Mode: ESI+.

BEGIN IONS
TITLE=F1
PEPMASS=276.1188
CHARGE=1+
56.0497 17 C3H6N+
81.0334 3
82.0368 3
84.0444 100 C4H6NO+
94.0652 3
98.9843 3
101.0710 5 C4H9N2O+
102.0551 5 C4H8NO2+
110.0319 3
112.9998 76
114.0032 12
130.0498 56 C5H8NO3+
139.9954 2
147.0763 49 C5H11N2O3+
168.0645 4
196.0602 2
276.1177 15 precursor
END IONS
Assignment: Composition C10H18N3O6+; not identified further. Class: Carboxylic acids and derivatives. RT 9.5 min. Energy setting: 57.

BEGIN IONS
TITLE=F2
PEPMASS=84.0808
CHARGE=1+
55.0544 2 C4H7+ (loss of CH3N)
56.0497 24 C3H6N+ (loss of C2H4)
67.0543 3 C5H7+ (loss of NH3)
69.0574 1
84.0808 100 precursor
END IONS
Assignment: Composition C5H10N+; not identified further. RT 9.6 min. Energy setting: 57.
Structure candidates, most likely first: 0.10 Prolinol, OCC1CCCN1 as [M+H-H2O]+; 0.10 piperidin-3-ol, OC1CCCNC1 as [M+H-H2O]+; 0.05 Tetrahydropyridine, C1=CNCCC1 as [M+H]+; 0.75 none of these

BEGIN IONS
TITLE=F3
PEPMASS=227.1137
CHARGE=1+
56.0497 6 C3H6N+
68.0494 4 C4H6N+
70.0653 3
83.0602 22 C4H7N2+ (piece *Cc1cnc[nH]1)
83.9813 3
84.0807 11
93.0449 12 C5H5N2+
95.0606 10 C5H7N2+
110.0713 100 C5H8N3+ histidine immonium
122.0711 7 C6H8N3+
156.0767 36 C6H10N3O2+ (loss of C3H5NO)
164.0818 6 C8H10N3O+ (loss of CH5NO2)
180.0769 5 C8H10N3O2+ (loss of CH5NO)
181.1086 9 C8H13N4O+ (loss of CH2O2)
209.1035 7 C9H13N4O2+ (loss of H2O)
210.0874 22 C9H12N3O3+ (loss of NH3)
227.1144 33 precursor
END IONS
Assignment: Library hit: Carnosine; C9H14N4O3; [M+H]+; NCCC(O)=NC(Cc1cnc[nH]1)C(=O)O. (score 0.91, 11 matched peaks). RT 9.6 min. Energy setting: 57.

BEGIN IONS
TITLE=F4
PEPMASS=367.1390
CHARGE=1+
56.0497 2
60.0809 10 C3H10N+
71.0729 13
86.0964 32 C5H12N+
98.9842 22 H4O4P+
104.1069 52 C5H14NO+
124.9998 21 C2H6O4P+
184.0733 100 C5H15NO4P+
367.1383 18 precursor
END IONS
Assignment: Composition C10H29N2O8P2+; not identified further. This ion alone may not settle the call. RT 9.6 min. Energy setting: 57.

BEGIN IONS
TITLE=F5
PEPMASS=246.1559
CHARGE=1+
60.0558 12
70.0652 82 C4H8N+
72.0808 4 C4H10N+
84.0806 2 C5H10N+
112.0866 5 C5H10N3+
114.0660 3 C4H8N3O+
115.0865 4 C5H11N2O+
116.0705 7 C5H10NO2+
130.0972 2 C5H12N3O+
158.0927 7 C6H12N3O2+ (loss of C3H8N2O)
175.1186 12 C6H15N4O2+ (loss of C3H5NO)
187.1074 3 C8H15N2O3+ (loss of CH5N3)
229.1290 5 C9H17N4O3+ (loss of NH3)
246.1558 100 precursor
END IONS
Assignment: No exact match. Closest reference: 2-(2-amino-5-carbamimidamidopentanamido)-3-methylpentanoic acid, CCC(C)C(NC(=O)C(N)CCCN=C(N)N)C(=O)O ([M+H]+ 288.2030), shifted by -42.0470 (-C3H6). So [M+H]+ of C9H19N5O3. The link is tentative. RT 9.6 min. Energy setting: 57.

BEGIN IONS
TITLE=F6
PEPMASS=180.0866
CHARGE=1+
57.0337 23 C3H5O+
60.0446 29 C2H6NO+
61.0048 19
69.0336 28 C4H5O+
70.0651 33 C4H8N+
85.0285 100 C4H5O2+ (loss of C2H9NO3)
97.0286 39 C5H5O2+ (loss of CH9NO3)
127.0388 18 C6H7O3+ (loss of 2 H2O + NH3)
180.0871 67 precursor
END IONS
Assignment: Composition C6H14NO5+; not identified further. Class: Organooxygen compounds. RT 9.6 min. Energy setting: 57.

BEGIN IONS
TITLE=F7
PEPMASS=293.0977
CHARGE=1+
56.0497 21 C3H6N+
60.0446 6 C2H6NO+
74.0601 13 C3H8NO+
86.0600 21 C4H8NO+
88.0393 9 C3H6NO2+
102.0550 5 C4H8NO2+
114.0550 11 C5H8NO2+
132.0655 49 C5H10NO3+
160.0604 100 C6H10NO4+ (piece *CCN(CC(=O)O)CC(=O)O)
247.0925 4 C9H15N2O6+ (loss of CH2O2)
293.0977 38 precursor
END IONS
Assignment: [M+H]+, C10H16N2O8, O=C(O)CN(CCN(CC(=O)O)CC(=O)O)CC(=O)O, EDTA [level 2]. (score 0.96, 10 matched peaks). RT 9.7 min. Energy setting: 57.

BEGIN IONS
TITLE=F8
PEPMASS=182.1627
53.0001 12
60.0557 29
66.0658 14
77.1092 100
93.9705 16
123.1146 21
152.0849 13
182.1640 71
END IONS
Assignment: No annotation. RT 9.7 min. Energy setting: 57.

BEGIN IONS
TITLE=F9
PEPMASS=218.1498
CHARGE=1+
56.0498 4
84.0808 100 C5H10N+
101.1071 6 C5H13N2+
129.1021 46 C6H13N2O+ (loss of C3H7NO2)
130.0863 32 C6H12NO2+ (loss of C3H8N2O)
147.1127 37 C6H15N2O2+ (loss of C3H5NO)
183.1124 3
200.1389 8 C9H18N3O2+ (loss of H2O)
201.1238 6 C9H17N2O3+ (loss of NH3)
218.1499 58 precursor
END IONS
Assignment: Composition C9H20N3O3+; not identified further. Class: Carboxylic acids and derivatives. RT 9.7 min. Energy setting: 57.

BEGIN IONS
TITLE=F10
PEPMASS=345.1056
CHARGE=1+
56.0497 18 C3H6N+
62.0601 3
72.0444 13 C3H6NO+
82.0650 6 C5H8N+
83.0603 7 C4H7N2+
84.0443 5 C4H6NO+
110.0602 9 C6H8NO+
112.0756 2
122.0710 4
127.0866 44 C6H11N2O+
128.0704 4
138.0547 3
156.0655 15 C7H10NO3+
173.0921 100 C7H13N2O3+
191.1021 2
216.0625 3
345.1054 32 precursor
END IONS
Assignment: Likely formula C10H21N2O9P ([M+H]+, ion C10H22N2O9P+). RT 9.7 min. Energy setting: 57.
Structure candidates for C10H21N2O9P [M+H]+, most likely first: 0.21 NC(CCC(=O)NCCOP(=O)(O)OCC(O)CO)C(=O)O (in silico); 0.79 none of these

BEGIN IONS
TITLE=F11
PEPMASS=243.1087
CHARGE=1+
53.0389 2
56.0497 9 C3H6N+
69.0337 9 C4H5O+
81.0334 5 C5H5O+
82.0526 3
83.0604 28 C4H7N2+
85.0283 7 C4H5O2+
93.0447 15 C5H5N2+
98.9842 36
109.0285 15 C6H5O2+
110.0713 100 C5H8N3+
127.0390 10 C6H7O3+
138.0663 3
156.0767 3
225.0154 3
225.0981 18 C9H13N4O3+ (loss of H2O)
243.1087 27 precursor
END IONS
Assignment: Composition C9H15N4O4+; not identified further. Class: Carboxylic acids and derivatives. RT 9.7 min. Energy setting: 57.

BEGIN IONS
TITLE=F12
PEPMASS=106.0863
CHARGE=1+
70.0652 87 C4H8N+ (loss of 2 H2O)
88.0757 100 C4H10NO+ (loss of H2O)
91.8653 5
106.0863 83 precursor
END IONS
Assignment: Likely formula C4H11NO2 ([M+H]+, ion C4H12NO2+). RT 9.7 min. Energy setting: 57.
Structure candidates for C4H11NO2 [M+H]+, most likely first: 0.32 Diethanolamine, OCCNCCO; 0.09 1-[hydroxy(methyl)amino]propan-2-ol, CC(O)CN(C)O; 0.07 1-aminobutane-1,3-diol, CC(O)CC(N)O; 0.52 none of these

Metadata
Organism: Homo sapiens; Rickettsia parkeri
Mass spectrometer: Thermo Q Exactive HF hybrid Orbitrap
Time: 4 days
Material: A549 cells
Treatment: Rickettsia parkeri infection
Strain: A549
Sample metadata: genotype: Rickettsia parkeri & human
Data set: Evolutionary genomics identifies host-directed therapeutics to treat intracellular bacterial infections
